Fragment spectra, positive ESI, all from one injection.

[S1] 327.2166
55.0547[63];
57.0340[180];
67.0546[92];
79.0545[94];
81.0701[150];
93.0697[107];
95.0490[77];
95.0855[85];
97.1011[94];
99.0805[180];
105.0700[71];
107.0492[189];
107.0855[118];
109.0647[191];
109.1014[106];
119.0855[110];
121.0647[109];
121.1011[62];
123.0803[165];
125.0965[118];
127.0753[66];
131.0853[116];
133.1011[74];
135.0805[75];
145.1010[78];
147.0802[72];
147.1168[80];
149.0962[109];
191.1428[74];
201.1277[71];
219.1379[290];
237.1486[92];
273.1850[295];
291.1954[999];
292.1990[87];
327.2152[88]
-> C18H31O5+; most likely C18H30O5 as [M+H]+. No structure assigned. (p = 0.83). tR 3.6 min.
Fragment ions: 327.2152: C18H31O5+ precursor | 291.1954: C18H27O3+ (2 H2O lost) | 273.1850: C18H25O2+ (3 H2O lost) | 237.1486: C14H21O3+ (C4H10O2 lost) | 191.1428: C13H19O+ | 149.0962: C10H13O+ | 147.1168: C11H15+ | 147.0802: C10H11O+ | 145.1010: C11H13+ | 135.0805: C9H11O+ | 133.1011: C10H13+ | 131.0853: C10H11+ | 127.0753: C7H11O2+ | 125.0965: C8H13O+ | 123.0803: C8H11O+ | 121.1011: C9H13+ | 121.0647: C8H9O+ | 119.0855: C9H11+ | 109.1014: C8H13+ | 109.0647: C7H9O+ | 107.0855: C8H11+ | 107.0492: C7H7O+ | 105.0700: C8H9+ | 99.0805: C6H11O+ | 97.1011: C7H13+ | 95.0855: C7H11+ | 95.0490: C6H7O+ | 93.0697: C7H9+ | 81.0701: C6H9+ | 79.0545: C6H7+ | 67.0546: C5H7+ | 57.0340: C3H5O+ | 55.0547: C4H7+

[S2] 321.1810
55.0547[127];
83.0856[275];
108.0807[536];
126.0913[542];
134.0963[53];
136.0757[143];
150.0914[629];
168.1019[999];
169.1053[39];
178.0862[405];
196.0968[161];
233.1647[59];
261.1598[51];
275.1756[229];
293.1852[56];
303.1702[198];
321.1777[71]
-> C17H25N2O4+; most likely C17H24N2O4 as [M+H]+. No structure assigned. (p = 0.92). tR 3.7 min.
Fragment ions: 321.1777: C17H25N2O4+ precursor | 303.1702: C17H23N2O3+ (H2O lost) | 293.1852: C16H25N2O3+ (CO lost) | 275.1756: C16H23N2O2+ (CH2O2 lost) | 261.1598: C15H21N2O2+ (C2H4O2 lost) | 233.1647: C14H21N2O+ (C3H4O3 lost) | 196.0968: C10H14NO3+ | 178.0862: C10H12NO2+ | 168.1019: C9H14NO2+ | 150.0914: C9H12NO+ | 136.0757: C8H10NO+ | 134.0963: C9H12N+ | 126.0913: C7H12NO+ | 108.0807: C7H10N+ | 83.0856: C6H11+ | 55.0547: C4H7+

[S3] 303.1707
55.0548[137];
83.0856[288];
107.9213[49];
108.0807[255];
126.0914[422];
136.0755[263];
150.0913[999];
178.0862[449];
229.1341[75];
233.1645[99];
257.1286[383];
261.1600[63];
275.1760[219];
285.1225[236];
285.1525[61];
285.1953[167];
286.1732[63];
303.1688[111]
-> The ion is C17H23N2O3+. (p = 0.99). tR 3.7 min.
Fragment ions: 303.1688: C17H23N2O3+ precursor | 275.1760: C16H23N2O2+ (CO lost) | 261.1600: C15H21N2O2+ (C2H2O lost) | 257.1286: C15H17N2O2+ (C2H6O lost) | 233.1645: C14H21N2O+ (C3H2O2 lost) | 229.1341: C14H17N2O+ (C3H6O2 lost) | 178.0862: C10H12NO2+ | 150.0913: C9H12NO+ | 136.0755: C8H10NO+ | 126.0914: C7H12NO+ | 108.0807: C7H10N+ | 83.0856: C6H11+ | 55.0548: C4H7+

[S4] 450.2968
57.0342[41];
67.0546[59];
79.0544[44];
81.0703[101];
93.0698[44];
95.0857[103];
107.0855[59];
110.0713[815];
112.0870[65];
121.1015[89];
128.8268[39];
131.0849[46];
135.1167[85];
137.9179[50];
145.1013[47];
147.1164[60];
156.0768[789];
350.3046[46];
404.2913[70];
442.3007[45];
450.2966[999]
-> C24H40N3O5+; most likely C24H39N3O5 as [M+H]+. No structure assigned. Class: Carboxylic acids and derivatives. (p = 0.90). tR 3.7 min.
Fragment ions: 450.2966: C24H40N3O5+ precursor | 404.2913: C23H38N3O3+ (CH2O2 lost) | 350.3046: C22H40NO2+ (C2N2O3 lost) | 156.0768: C6H10N3O2+ | 147.1164: C11H15+ | 145.1013: C11H13+ | 135.1167: C10H15+ | 131.0849: C10H11+ | 121.1015: C9H13+ | 112.0870: C5H10N3+ | 110.0713: C5H8N3+ | 107.0855: C8H11+ | 95.0857: C7H11+ | 93.0698: C7H9+ | 81.0703: C6H9+ | 79.0544: C6H7+ | 67.0546: C5H7+ | 57.0342: C3H5O+

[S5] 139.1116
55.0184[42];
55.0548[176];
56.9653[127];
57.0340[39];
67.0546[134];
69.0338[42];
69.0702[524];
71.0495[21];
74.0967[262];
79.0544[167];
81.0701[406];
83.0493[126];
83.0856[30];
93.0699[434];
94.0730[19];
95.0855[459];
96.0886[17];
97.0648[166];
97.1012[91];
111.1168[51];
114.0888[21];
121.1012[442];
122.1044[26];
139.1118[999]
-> The ion is C9H15O+. (p = 1.00). tR 3.7 min.
Fragment ions: 139.1118: C9H15O+ precursor | 121.1012: C9H13+ (H2O lost) | 111.1168: C8H15+ (CO lost) | 97.1012: C7H13+ (C2H2O lost) | 97.0648: C6H9O+ (C3H6 lost) | 95.0855: C7H11+ (C2H4O lost) | 93.0699: C7H9+ (C2H6O lost) | 83.0856: C6H11+ (C3H4O lost) | 83.0493: C5H7O+ (C4H8 lost) | 81.0701: C6H9+ (C3H6O lost) | 79.0544: C6H7+ (C3H8O lost) | 71.0495: C4H7O+ (C5H8 lost) | 69.0702: C5H9+ (C4H6O lost) | 69.0338: C4H5O+ (C5H10 lost) | 67.0546: C5H7+ (C4H8O lost) | 57.0340: C3H5O+ (C6H10 lost) | 55.0548: C4H7+ (C5H8O lost) | 55.0184: C3H3O+ (C6H12 lost)

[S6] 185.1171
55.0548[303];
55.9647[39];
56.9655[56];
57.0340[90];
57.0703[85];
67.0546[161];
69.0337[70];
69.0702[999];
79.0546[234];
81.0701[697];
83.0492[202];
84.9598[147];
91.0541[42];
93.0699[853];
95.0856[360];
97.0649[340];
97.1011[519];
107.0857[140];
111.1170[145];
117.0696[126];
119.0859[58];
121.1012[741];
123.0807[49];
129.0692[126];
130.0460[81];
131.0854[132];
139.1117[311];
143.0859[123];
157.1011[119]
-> C10H17O3+; most likely C10H16O3 as [M+H]+. No structure assigned. (p = 0.74). tR 3.7 min.
Fragment ions: 139.1117: C9H15O+ (CH2O2 lost) | 131.0854: C10H11+ (3 H2O lost) | 123.0807: C8H11O+ (C2H6O2 lost) | 121.1012: C9H13+ (CH2O2 + H2O lost) | 119.0859: C9H11+ (CH6O3 lost) | 117.0696: C9H9+ (CH8O3 lost) | 111.1170: C8H15+ (C2H2O3 lost) | 107.0857: C8H11+ (C2H6O3 lost) | 97.1011: C7H13+ (C3H4O3 lost) | 97.0649: C6H9O+ (C4H8O2 lost) | 95.0856: C7H11+ (C3H6O3 lost) | 93.0699: C7H9+ (C3H8O3 lost) | 91.0541: C7H7+ (C3H10O3 lost) | 83.0492: C5H7O+ | 81.0701: C6H9+ | 79.0546: C6H7+ | 69.0702: C5H9+ | 69.0337: C4H5O+ | 67.0546: C5H7+ | 57.0703: C4H9+ | 57.0340: C3H5O+ | 55.0548: C4H7+
Structure candidates, most likely first: Sebacic acid, O=C(O)CCCCCCCCC(=O)O as [M+H-H2O]+, p=7% | oxacycloundecane-2,3-dione, O=C1CCCCCCCCOC1=O as [M+H]+, p=7% | 9-methyloxecane-2,8-dione, CC1COC(=O)CCCCCC1=O as [M+H]+, p=5% | oxacycloundecane-2,11-dione, O=C1CCCCCCCCC(=O)O1 as [M+H]+, p=4% | 3-pentyloxane-2,6-dione, CCCCCC1CCC(=O)OC1=O as [M+H]+, p=3% | something else, p=74%

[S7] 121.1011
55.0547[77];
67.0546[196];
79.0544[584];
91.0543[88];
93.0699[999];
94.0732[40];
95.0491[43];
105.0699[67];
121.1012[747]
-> The ion is C9H13+. (p = 1.00). tR 3.7 min.
Fragment ions: 121.1012: C9H13+ precursor | 105.0699: C8H9+ (CH4 lost) | 93.0699: C7H9+ (C2H4 lost) | 91.0543: C7H7+ (C2H6 lost) | 79.0544: C6H7+ (C3H6 lost) | 67.0546: C5H7+ (C4H6 lost) | 55.0547: C4H7+ (C5H6 lost)

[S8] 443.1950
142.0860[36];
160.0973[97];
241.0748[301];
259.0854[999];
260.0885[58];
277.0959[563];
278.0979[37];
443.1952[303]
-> Unknown. tR 3.7 min.

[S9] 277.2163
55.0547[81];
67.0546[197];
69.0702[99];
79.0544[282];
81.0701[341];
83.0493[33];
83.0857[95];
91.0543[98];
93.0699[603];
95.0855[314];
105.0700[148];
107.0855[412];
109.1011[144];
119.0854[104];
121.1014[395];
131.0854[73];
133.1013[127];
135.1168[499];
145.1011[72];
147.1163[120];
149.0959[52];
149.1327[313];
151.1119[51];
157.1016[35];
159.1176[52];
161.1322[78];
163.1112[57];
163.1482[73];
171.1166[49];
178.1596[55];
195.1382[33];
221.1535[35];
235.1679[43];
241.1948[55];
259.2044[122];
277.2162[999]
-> The ion is C18H29O2+. (p = 1.00). tR 3.7 min.
Fragment ions: 277.2162: C18H29O2+ precursor | 241.1948: C18H25+ (2 H2O lost) | 221.1535: C14H21O2+ (C4H8 lost) | 195.1382: C12H19O2+ (C6H10 lost) | 163.1482: C12H19+ | 163.1112: C11H15O+ | 161.1322: C12H17+ | 159.1176: C12H15+ | 151.1119: C10H15O+ | 149.1327: C11H17+ | 149.0959: C10H13O+ | 147.1163: C11H15+ | 145.1011: C11H13+ | 135.1168: C10H15+ | 133.1013: C10H13+ | 131.0854: C10H11+ | 121.1014: C9H13+ | 119.0854: C9H11+ | 109.1011: C8H13+ | 107.0855: C8H11+ | 105.0700: C8H9+ | 95.0855: C7H11+ | 93.0699: C7H9+ | 91.0543: C7H7+ | 83.0857: C6H11+ | 83.0493: C5H7O+ | 81.0701: C6H9+ | 79.0544: C6H7+ | 69.0702: C5H9+ | 67.0546: C5H7+ | 55.0547: C4H7+

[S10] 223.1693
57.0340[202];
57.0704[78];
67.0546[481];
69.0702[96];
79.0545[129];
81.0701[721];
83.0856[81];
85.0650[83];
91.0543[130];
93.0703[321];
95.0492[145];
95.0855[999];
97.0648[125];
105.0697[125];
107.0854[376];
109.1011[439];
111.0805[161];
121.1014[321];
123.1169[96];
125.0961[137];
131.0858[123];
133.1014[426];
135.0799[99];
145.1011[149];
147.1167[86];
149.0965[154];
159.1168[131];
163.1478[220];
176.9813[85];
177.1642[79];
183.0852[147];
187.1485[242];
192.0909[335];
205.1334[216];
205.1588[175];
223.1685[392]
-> The ion is C14H23O2+. (p = 1.00). tR 3.8 min.
Fragment ions: 223.1685: C14H23O2+ precursor | 205.1588: C14H21O+ (H2O lost) | 187.1485: C14H19+ (2 H2O lost) | 177.1642: C13H21+ (CH2O2 lost) | 163.1478: C12H19+ (C2H4O2 lost) | 159.1168: C12H15+ (C2H8O2 lost) | 149.0965: C10H13O+ (C4H10O lost) | 147.1167: C11H15+ (C3H8O2 lost) | 145.1011: C11H13+ (C3H10O2 lost) | 135.0799: C9H11O+ (C5H12O lost) | 133.1014: C10H13+ (C4H10O2 lost) | 125.0961: C8H13O+ (C6H10O lost) | 123.1169: C9H15+ | 121.1014: C9H13+ | 111.0805: C7H11O+ | 109.1011: C8H13+ | 107.0854: C8H11+ | 105.0697: C8H9+ | 97.0648: C6H9O+ | 95.0855: C7H11+ | 95.0492: C6H7O+ | 93.0703: C7H9+ | 91.0543: C7H7+ | 85.0650: C5H9O+ | 83.0856: C6H11+ | 81.0701: C6H9+ | 79.0545: C6H7+ | 69.0702: C5H9+ | 67.0546: C5H7+ | 57.0704: C4H9+ | 57.0340: C3H5O+

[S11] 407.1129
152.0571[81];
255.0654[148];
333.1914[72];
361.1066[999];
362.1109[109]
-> Unassigned. tR 3.8 min.

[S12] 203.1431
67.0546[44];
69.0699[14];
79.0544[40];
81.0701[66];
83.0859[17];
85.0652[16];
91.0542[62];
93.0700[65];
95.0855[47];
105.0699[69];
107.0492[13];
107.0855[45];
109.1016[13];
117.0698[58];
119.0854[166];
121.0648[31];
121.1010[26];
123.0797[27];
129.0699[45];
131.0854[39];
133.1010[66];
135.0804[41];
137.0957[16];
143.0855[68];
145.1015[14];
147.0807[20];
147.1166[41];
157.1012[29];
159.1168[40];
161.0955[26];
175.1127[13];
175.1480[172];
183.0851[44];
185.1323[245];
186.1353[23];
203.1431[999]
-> The ion is C14H19O+. (p = 1.00). tR 3.8 min.
Fragment ions: 203.1431: C14H19O+ precursor | 185.1323: C14H17+ (H2O lost) | 175.1480: C13H19+ (CO lost) | 175.1127: C12H15O+ (C2H4 lost) | 161.0955: C11H13O+ (C3H6 lost) | 159.1168: C12H15+ (C2H4O lost) | 157.1012: C12H13+ (C2H6O lost) | 147.1166: C11H15+ (C3H4O lost) | 147.0807: C10H11O+ (C4H8 lost) | 145.1015: C11H13+ (C3H6O lost) | 143.0855: C11H11+ (C3H8O lost) | 137.0957: C9H13O+ (C5H6 lost) | 135.0804: C9H11O+ (C5H8 lost) | 133.1010: C10H13+ (C4H6O lost) | 131.0854: C10H11+ (C4H8O lost) | 129.0699: C10H9+ (C4H10O lost) | 123.0797: C8H11O+ (C6H8 lost) | 121.1010: C9H13+ (C5H6O lost) | 121.0648: C8H9O+ (C6H10 lost) | 119.0854: C9H11+ (C5H8O lost) | 117.0698: C9H9+ (C5H10O lost) | 109.1016: C8H13+ (C6H6O lost) | 107.0855: C8H11+ (C6H8O lost) | 107.0492: C7H7O+ (C7H12 lost) | 105.0699: C8H9+ (C6H10O lost) | 95.0855: C7H11+ | 93.0700: C7H9+ | 91.0542: C7H7+ | 85.0652: C5H9O+ | 83.0859: C6H11+ | 81.0701: C6H9+ | 79.0544: C6H7+ | 69.0699: C5H9+ | 67.0546: C5H7+

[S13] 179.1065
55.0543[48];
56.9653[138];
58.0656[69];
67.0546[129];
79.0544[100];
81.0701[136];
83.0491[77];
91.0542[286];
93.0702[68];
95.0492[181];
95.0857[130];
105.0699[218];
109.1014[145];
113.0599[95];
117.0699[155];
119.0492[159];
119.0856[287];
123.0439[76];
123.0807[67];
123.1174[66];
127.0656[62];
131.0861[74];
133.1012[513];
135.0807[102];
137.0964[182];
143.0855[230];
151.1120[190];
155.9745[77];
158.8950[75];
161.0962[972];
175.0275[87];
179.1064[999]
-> C11H15O2+; most likely C11H14O2 as [M+H]+. No structure assigned. (p = 0.71). tR 3.8 min.
Fragment ions: 179.1064: C11H15O2+ precursor | 161.0962: C11H13O+ (H2O lost) | 151.1120: C10H15O+ (CO lost) | 143.0855: C11H11+ (2 H2O lost) | 137.0964: C9H13O+ (C2H2O lost) | 135.0807: C9H11O+ (C2H4O lost) | 133.1012: C10H13+ (CH2O2 lost) | 131.0861: C10H11+ (CH4O2 lost) | 123.1174: C9H15+ (C2O2 lost) | 123.0807: C8H11O+ (C3H4O lost) | 123.0439: C7H7O2+ (C4H8 lost) | 119.0856: C9H11+ (C2H4O2 lost) | 119.0492: C8H7O+ (C3H8O lost) | 117.0699: C9H9+ (C2H6O2 lost) | 113.0599: C6H9O2+ (C5H6 lost) | 109.1014: C8H13+ (C3H2O2 lost) | 105.0699: C8H9+ (C3H6O2 lost) | 95.0857: C7H11+ (C4H4O2 lost) | 95.0492: C6H7O+ (C5H8O lost) | 93.0702: C7H9+ (C4H6O2 lost) | 91.0542: C7H7+ (C4H8O2 lost) | 83.0491: C5H7O+ (C6H8O lost) | 81.0701: C6H9+ (C5H6O2 lost) | 79.0544: C6H7+ | 67.0546: C5H7+ | 55.0543: C4H7+

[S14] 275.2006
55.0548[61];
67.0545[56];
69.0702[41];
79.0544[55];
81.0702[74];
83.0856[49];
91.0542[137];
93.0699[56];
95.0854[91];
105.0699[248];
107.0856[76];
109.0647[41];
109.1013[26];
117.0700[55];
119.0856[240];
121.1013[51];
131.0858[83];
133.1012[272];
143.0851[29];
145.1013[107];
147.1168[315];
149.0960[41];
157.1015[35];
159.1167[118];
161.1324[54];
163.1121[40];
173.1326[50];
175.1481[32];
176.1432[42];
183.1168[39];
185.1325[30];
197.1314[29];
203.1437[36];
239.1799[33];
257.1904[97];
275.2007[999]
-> The ion is C18H27O2+. Class: Fatty Acyls. (p = 1.00). tR 3.9 min.
Fragment ions: 275.2007: C18H27O2+ precursor | 257.1904: C18H25O+ (H2O lost) | 239.1799: C18H23+ (2 H2O lost) | 203.1437: C14H19O+ (C4H8O lost) | 185.1325: C14H17+ (C4H10O2 lost) | 175.1481: C13H19+ | 173.1326: C13H17+ | 163.1121: C11H15O+ | 161.1324: C12H17+ | 159.1167: C12H15+ | 157.1015: C12H13+ | 149.0960: C10H13O+ | 147.1168: C11H15+ | 145.1013: C11H13+ | 143.0851: C11H11+ | 133.1012: C10H13+ | 131.0858: C10H11+ | 121.1013: C9H13+ | 119.0856: C9H11+ | 117.0700: C9H9+ | 109.1013: C8H13+ | 109.0647: C7H9O+ | 107.0856: C8H11+ | 105.0699: C8H9+ | 95.0854: C7H11+ | 93.0699: C7H9+ | 91.0542: C7H7+ | 83.0856: C6H11+ | 81.0702: C6H9+ | 79.0544: C6H7+ | 69.0702: C5H9+ | 67.0545: C5H7+ | 55.0548: C4H7+

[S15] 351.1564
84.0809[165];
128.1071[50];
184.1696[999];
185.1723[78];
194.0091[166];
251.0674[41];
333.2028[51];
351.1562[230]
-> C18H27N2OS2+; most likely C18H26N2OS2 as [M+H]+. No structure assigned. Class: Benzothiazoles. (p = 0.92). tR 3.9 min.
Fragment ions: 351.1562: C18H27N2OS2+ precursor | 251.0674: C12H15N2S2+ | 194.0091: C9H8NS2+ | 184.1696: C11H22NO+ | 128.1071: C7H14NO+ | 84.0809: C5H10N+
Structure candidates for C18H26N2OS2 [M+H]+, most likely first: CC1(C)CC(O)CC(C)(C)N1CCSc1nc2ccccc2s1 (in silico), p=21% | something else, p=79%

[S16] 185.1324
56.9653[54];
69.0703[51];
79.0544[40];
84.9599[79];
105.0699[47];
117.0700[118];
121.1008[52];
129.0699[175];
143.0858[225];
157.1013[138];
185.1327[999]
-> The ion is C14H17+. (p = 1.00). tR 3.9 min.
Fragment ions: 185.1327: C14H17+ precursor | 157.1013: C12H13+ (C2H4 lost) | 143.0858: C11H11+ (C3H6 lost) | 129.0699: C10H9+ (C4H8 lost) | 121.1008: C9H13+ (C5H4 lost) | 117.0700: C9H9+ (C5H8 lost) | 105.0699: C8H9+ (C6H8 lost) | 79.0544: C6H7+ | 69.0703: C5H9+

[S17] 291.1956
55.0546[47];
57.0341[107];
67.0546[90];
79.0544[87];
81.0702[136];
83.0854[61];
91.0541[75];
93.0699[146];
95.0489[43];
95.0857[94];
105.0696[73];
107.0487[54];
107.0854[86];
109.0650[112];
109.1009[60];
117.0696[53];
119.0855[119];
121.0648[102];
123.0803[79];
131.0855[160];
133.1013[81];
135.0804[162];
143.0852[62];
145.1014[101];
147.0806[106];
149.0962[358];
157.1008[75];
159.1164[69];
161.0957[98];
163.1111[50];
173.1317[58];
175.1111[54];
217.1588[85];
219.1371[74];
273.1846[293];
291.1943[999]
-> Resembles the [M+H-2H2O]+ spectrum of FA 18:2;O3 (m/z 293.2111); the precursor differs by -H2. That gives C18H27O3+. The scaffold is a hypothesis. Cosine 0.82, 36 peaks. tR 3.9 min.
Fragment ions: 291.1943: C18H27O3+ precursor | 273.1846: C18H25O2+ (H2O lost) | 173.1317: C13H17+ | 163.1111: C11H15O+ | 161.0957: C11H13O+ | 159.1164: C12H15+ | 157.1008: C12H13+ | 149.0962: C10H13O+ | 147.0806: C10H11O+ | 145.1014: C11H13+ | 143.0852: C11H11+ | 135.0804: C9H11O+ | 133.1013: C10H13+ | 131.0855: C10H11+ | 123.0803: C8H11O+ | 121.0648: C8H9O+ | 119.0855: C9H11+ | 117.0696: C9H9+ | 109.1009: C8H13+ | 109.0650: C7H9O+ | 107.0854: C8H11+ | 107.0487: C7H7O+ | 105.0696: C8H9+ | 95.0857: C7H11+ | 95.0489: C6H7O+ | 93.0699: C7H9+ | 91.0541: C7H7+ | 83.0854: C6H11+ | 81.0702: C6H9+ | 79.0544: C6H7+ | 67.0546: C5H7+ | 55.0546: C4H7+

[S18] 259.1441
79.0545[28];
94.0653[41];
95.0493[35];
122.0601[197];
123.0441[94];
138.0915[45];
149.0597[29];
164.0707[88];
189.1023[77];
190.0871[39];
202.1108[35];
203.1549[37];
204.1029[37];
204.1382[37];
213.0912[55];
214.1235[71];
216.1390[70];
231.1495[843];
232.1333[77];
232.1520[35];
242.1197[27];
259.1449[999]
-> The ion is C15H19N2O2+. (p = 1.00). tR 3.9 min.
Fragment ions: 259.1449: C15H19N2O2+ precursor | 232.1333: C14H18NO2+ (HCN lost) | 231.1495: C14H19N2O+ (CO lost) | 216.1390: C14H18NO+ (HNCO lost) | 214.1235: C14H16NO+ (CH3NO lost) | 213.0912: C14H13O2+ (CH6N2 lost) | 204.1382: C13H18NO+ (C2HNO lost) | 204.1029: C12H14NO2+ (C3H5N lost) | 203.1549: C13H19N2+ (C2O2 lost) | 190.0871: C11H12NO2+ (C4H7N lost) | 189.1023: C11H13N2O+ (C4H6O lost) | 164.0707: C9H10NO2+ (C6H9N lost) | 138.0915: C8H12NO+ | 123.0441: C7H7O2+ | 122.0601: C7H8NO+ | 95.0493: C6H7O+ | 94.0653: C6H8N+

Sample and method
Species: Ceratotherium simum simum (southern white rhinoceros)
Acquired on: Q Exactive
Latitude and longitude as deposited: 32.88 N, 117.23 W
Health: healthy
Method: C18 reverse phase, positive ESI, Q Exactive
Extract: methanol-water (1:1)
Setting: zoo
Sex: female
Material: feces
Title: SD Zoo - Rhino fecal samples 2019
MassIVE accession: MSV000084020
